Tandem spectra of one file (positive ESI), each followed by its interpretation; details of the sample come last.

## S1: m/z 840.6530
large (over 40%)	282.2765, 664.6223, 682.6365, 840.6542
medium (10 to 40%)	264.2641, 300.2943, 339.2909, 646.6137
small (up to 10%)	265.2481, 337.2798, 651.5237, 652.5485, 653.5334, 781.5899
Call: Lipid HexCer 40:0;O4 (C46H91NO10, [M+Na]+); chains and positions are not fixed. This ion alone may not settle the call. (p = 0.92). tR 10.2 min.
Peaks: 339.2909 = C21H39O3+; 664.6223 = C40H83NNaO4+; 682.6365 = C42H84NO5+; 840.6542 = C46H91NNaO10+ (precursor)

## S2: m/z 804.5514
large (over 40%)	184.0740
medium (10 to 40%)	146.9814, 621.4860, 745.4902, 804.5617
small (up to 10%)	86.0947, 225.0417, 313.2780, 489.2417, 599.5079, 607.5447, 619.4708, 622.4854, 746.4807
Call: Lipid PC 38:7 (C46H78NO8P, [M+H]+); chains and positions are not fixed. (p = 0.94). tR 10.3 min.
Peaks: 489.2417 = C27H38O6P+; 622.4854 = C40H64NO4+; 804.5617 = C46H79NO8P+ (precursor)

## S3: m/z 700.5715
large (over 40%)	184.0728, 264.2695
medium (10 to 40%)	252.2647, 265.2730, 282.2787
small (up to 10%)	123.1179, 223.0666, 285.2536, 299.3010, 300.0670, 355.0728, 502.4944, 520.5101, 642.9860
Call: hexosylceramide; HexCer 18:1;O2/16:0; C40H77NO8; [M+H]+. tR 10.5 min.
Peaks: 264.2695 = C18H34N+; 282.2787 = C18H36NO+; 520.5101 = C34H66NO2+

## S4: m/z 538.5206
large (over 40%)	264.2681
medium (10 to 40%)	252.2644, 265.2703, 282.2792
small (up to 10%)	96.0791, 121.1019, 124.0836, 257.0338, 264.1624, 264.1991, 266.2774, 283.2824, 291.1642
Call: ceramide; Cer 18:1;O2/16:0; C34H67NO3; [M+H]+. Double-bond positions are not determined. tR 11.8 min.
Peaks: 121.1019 = C9H13+; 264.2681 = C18H34N+; 282.2792 = C18H36NO+

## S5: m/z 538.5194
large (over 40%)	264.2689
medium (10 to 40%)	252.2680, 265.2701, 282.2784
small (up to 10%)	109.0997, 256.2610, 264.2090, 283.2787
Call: Fragments are those of a ceramide. Mass fits Cer 18:1;O2/16:0, C34H67NO3, as [M+H]+. tR 11.9 min.
Peaks: 252.2680 = C17H34N+; 264.2689 = C18H34N+; 282.2784 = C18H36NO+

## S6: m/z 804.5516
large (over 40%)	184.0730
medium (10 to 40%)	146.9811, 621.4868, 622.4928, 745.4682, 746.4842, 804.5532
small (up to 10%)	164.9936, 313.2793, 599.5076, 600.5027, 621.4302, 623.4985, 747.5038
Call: Ion formula C44H80NNaO8P+; adduct and structure open. Class: Glycerophospholipids. (p = 0.98). tR 13.2 min.
Peaks: 146.9811 = C2H5NaO4P+; 621.4302 = C36H62O6P+; 746.4842 = C41H72NaO8P+•; 804.5532 = C44H80NNaO8P+ (precursor)

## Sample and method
Source: Mus musculus
Instrument: maXis
Preparation in this study: Frozen tissue extracted with methanol-water (7:3), sulfadimethoxine internal standard; reverse phase C18 LC, ESI positive, maXis Impact HD QTOF.
Method: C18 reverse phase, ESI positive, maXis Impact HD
Extract: methanol-water (7:3)
Material: colon
Health: healthy
Treatment: gavage of Tyrosocholic acid
Background: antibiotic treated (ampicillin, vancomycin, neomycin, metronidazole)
Title: Antibiotic Mice All Tissue
